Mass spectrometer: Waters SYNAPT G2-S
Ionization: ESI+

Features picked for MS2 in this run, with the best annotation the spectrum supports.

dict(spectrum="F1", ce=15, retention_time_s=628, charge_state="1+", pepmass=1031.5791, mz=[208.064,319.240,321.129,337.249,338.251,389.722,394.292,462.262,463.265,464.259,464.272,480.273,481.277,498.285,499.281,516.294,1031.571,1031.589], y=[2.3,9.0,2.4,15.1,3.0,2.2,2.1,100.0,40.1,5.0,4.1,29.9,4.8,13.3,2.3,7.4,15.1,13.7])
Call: Composition C52H91N2O14S2+; not identified further. Class: Steroids and steroid derivatives. Confidence 1.00.
Chance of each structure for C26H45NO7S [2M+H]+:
  Taurocholic acid, CC(CCC(=O)NCCS(=O)(=O)O)C1CCC2C3C(O)CC4CC(O)CCC4(C)C3CC(O)C12C 30%
  CC1CC(O)CC2CC(O)C3C(CC(O)C4(C)C(C(C)CCC(=O)NCCS(=O)(=O)O)CCC34)C12 3%
  something else 67%

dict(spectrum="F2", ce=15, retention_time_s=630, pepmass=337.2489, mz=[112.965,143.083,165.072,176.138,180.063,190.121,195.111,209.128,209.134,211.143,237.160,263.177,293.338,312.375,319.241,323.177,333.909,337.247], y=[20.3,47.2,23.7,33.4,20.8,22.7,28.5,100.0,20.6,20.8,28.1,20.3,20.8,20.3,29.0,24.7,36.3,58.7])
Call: Unknown.

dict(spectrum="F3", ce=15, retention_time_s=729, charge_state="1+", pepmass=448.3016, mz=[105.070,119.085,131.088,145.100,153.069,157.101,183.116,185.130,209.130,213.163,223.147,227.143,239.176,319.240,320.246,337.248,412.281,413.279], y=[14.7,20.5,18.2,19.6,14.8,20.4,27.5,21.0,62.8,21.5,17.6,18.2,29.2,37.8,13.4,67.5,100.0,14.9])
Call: Composition C26H42NO5+; not identified further. Confidence 1.00.
Fragment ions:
  105.070 = C8H9+
  119.085 = C9H11+
  145.100 = C11H13+
  153.069 = C12H9+
  157.101 = C12H13+
  183.116 = C14H15+
  185.130 = C14H17+
  209.130 = C16H17+
  213.163 = C16H21+
  223.147 = C17H19+
  227.143 = C16H19O+
  239.176 = C18H23+
  319.240 = C24H31+ (loss of C2H11NO5)
  337.248 = C24H33O+ (loss of C2H9NO4)
  412.281 = C26H38NO3+ (loss of 2 H2O)

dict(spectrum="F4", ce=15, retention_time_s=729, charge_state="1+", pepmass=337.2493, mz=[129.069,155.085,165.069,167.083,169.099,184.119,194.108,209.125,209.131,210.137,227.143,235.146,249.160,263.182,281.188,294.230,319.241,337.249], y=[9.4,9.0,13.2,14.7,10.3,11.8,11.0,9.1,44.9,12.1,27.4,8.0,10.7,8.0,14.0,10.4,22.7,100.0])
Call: Composition C24H33O+; not identified further. Possibly formed in the source. Confidence 0.98.
Fragment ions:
  129.069 = C10H9+
  155.085 = C12H11+ (loss of C12H22O)
  165.069 = C13H9+ (loss of C11H24O)
  167.083 = C13H11+ (loss of C11H22O)
  169.099 = C13H13+ (loss of C11H20O)
  209.131 = C16H17+ (loss of C8H16O)
  227.143 = C16H19O+ (loss of C8H14)
  235.146 = C18H19+ (loss of C6H14O)
  281.188 = C20H25O+ (loss of C4H8)
  319.241 = C24H31+ (loss of H2O)
  337.249 = C24H33O+ (precursor)

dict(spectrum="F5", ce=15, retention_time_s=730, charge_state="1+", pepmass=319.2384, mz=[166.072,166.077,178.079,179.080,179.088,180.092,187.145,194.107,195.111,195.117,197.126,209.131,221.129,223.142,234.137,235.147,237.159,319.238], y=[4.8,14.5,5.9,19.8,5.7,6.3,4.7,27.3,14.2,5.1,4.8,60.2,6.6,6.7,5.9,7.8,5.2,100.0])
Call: Composition C24H31+; not identified further. Possibly formed in the source. Confidence 0.98.
Fragment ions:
  187.145 = C14H19+ (loss of C10H12)
  195.117 = C15H15+ (loss of C9H16)
  209.131 = C16H17+ (loss of C8H14)
  235.147 = C18H19+ (loss of C6H12)
  319.238 = C24H31+ (precursor)

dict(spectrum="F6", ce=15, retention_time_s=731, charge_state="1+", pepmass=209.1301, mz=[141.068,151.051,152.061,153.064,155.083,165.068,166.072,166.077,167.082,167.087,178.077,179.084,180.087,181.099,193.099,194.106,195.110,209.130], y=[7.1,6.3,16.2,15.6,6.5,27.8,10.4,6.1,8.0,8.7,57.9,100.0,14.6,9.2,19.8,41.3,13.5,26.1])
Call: Composition C16H17+; not identified further. Possibly formed in the source. Confidence 0.96.
Fragment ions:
  141.068 = C11H9+ (loss of C5H8)
  155.083 = C12H11+ (loss of C4H6)
  165.068 = C13H9+ (loss of C3H8)
  179.084 = C14H11+ (loss of C2H6)
  181.099 = C14H13+ (loss of C2H4)
  193.099 = C15H13+ (loss of CH4)
  209.130 = C16H17+ (precursor)

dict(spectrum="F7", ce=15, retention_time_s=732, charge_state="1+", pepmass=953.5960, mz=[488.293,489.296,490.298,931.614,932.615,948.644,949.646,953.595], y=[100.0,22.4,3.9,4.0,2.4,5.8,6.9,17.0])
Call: Composition C52H86N2NaO12+; not identified further. Another ion of the same compound would help confirm this. Confidence 0.97.

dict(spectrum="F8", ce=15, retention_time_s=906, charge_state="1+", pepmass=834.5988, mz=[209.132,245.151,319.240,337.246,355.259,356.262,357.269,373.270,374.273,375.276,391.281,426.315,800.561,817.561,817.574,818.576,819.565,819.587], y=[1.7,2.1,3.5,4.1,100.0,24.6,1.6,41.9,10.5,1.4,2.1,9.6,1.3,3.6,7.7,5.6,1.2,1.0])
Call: Composition C48H84NO10+; not identified further. Another ion of the same compound would help confirm this. Confidence 0.91.
Fragment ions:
  355.259 = C24H35O2+
  373.270 = C24H37O3+
  817.574 = C48H81O10+ (loss of NH3)
  818.576 = C47H80NO10+ (loss of CH4)

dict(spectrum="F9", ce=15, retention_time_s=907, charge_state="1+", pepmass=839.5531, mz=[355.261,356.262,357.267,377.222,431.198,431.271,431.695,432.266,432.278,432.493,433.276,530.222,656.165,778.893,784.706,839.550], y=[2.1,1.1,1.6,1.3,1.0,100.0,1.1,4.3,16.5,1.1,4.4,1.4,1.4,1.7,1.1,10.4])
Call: Composition C48H80NaO10+; not identified further. Confidence 1.00.

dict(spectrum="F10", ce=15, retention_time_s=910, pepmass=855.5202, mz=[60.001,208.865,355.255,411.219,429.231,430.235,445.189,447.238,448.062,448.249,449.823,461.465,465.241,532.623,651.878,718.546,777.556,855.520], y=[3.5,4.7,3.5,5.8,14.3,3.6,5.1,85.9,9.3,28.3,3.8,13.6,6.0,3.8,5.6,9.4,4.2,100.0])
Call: Unknown.

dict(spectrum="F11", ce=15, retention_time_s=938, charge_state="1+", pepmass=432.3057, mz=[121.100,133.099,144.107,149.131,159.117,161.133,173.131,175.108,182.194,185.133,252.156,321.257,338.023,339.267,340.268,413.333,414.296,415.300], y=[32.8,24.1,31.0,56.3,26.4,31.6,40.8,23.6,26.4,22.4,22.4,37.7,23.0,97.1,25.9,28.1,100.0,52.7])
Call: Composition C26H42NO4+; not identified further. Possibly formed in the source. Confidence 0.98.
Fragment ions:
  121.100 = C9H13+
  133.099 = C10H13+
  149.131 = C11H17+
  159.117 = C12H15+
  161.133 = C12H17+
  173.131 = C13H17+
  185.133 = C14H17+
  252.156 = C14H22NO3+ (loss of C12H20O)
  321.257 = C24H33+ (loss of C2H9NO4)
  339.267 = C24H35O+ (loss of C2H7NO3)
  414.296 = C26H40NO3+ (loss of H2O)

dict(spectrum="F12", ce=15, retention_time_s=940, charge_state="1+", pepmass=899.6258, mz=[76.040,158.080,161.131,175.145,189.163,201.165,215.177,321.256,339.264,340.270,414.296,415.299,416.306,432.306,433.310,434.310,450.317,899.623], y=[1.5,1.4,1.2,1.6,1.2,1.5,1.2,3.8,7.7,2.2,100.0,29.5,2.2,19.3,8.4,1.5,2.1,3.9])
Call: Composition C52H87N2O10+; not identified further. Class: Steroids and steroid derivatives. Confidence 1.00.
Chance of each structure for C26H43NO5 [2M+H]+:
  Glycoursodeoxycholic acid, CC(CCC(=O)NCC(=O)O)C1CCC2C3C(O)CC4CC(O)CCC4(C)C3CCC12C 30%
  glycodeoxycholic acid, CC(CCC(=O)NCC(=O)O)C1CCC2C3CCC4CC(O)CCC4(C)C3CC(O)C12C 6%
  Glycohyodeoxycholic acid, CC(CCC(=O)NCC(=O)O)C1CCC2C3CC(O)C4CC(O)CCC4(C)C3CCC12C 5%
  something else 59%
